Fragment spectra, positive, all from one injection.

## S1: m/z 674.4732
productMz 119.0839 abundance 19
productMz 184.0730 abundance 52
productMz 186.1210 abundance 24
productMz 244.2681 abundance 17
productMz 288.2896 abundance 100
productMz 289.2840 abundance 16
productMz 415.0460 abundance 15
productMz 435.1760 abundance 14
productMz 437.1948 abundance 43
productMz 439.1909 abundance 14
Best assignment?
Level 3: PC 28:2 | C36H68NO8P | [M+H]+. Retention time: 5.5 min.

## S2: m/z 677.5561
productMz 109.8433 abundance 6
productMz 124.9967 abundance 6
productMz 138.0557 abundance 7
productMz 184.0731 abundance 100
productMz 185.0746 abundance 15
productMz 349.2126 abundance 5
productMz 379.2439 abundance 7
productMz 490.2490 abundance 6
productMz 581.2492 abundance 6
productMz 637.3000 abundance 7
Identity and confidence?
[M+H]+ of SM 32:0;O2, C37H77N2O6P (rule-based lipid annotation). Sum composition; the individual chains are not resolved. Retention time: 7.6 min.

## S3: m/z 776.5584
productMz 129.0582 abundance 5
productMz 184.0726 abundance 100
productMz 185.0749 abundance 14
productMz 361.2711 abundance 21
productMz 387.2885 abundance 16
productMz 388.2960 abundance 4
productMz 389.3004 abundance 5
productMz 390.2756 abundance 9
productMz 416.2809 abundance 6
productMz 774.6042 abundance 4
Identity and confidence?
Tentative composition C45H79NO7P+. (p = 0.85). Retention time: 8.2 min.

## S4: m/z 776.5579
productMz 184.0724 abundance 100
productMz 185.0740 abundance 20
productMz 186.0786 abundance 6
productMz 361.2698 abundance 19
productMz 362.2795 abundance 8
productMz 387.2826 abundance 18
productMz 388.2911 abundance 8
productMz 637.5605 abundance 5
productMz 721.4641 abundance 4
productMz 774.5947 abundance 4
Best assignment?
Formula only (level 4): ion C45H79NO7P+; adduct uncertain. Retention time: 8.7 min.

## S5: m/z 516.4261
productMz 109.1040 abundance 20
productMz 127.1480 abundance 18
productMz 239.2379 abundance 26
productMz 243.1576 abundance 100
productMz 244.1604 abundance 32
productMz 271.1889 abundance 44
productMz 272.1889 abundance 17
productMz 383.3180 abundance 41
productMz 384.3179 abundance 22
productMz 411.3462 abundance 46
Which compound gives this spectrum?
The ion is C29H58NO6+. Likely class: Glycerolipids. (p = 0.91). Retention time: 10.2 min.

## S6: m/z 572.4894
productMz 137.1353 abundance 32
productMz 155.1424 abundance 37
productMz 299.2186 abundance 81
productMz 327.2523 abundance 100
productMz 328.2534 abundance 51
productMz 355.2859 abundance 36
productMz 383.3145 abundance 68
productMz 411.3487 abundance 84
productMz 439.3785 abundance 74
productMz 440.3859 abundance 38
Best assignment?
[M+NH4]+ of TG 30:0, C33H62O6 (rule-based lipid annotation). Retention time: 11.1 min.

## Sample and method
Organism listed for the study: Pseudomonas aeruginosa group
Acquired on: maXis
Material: sputum (uncultured)
Health: cystic fibrosis
Data set: WinCF pH Experiments
Keywords: cystic fibrosis
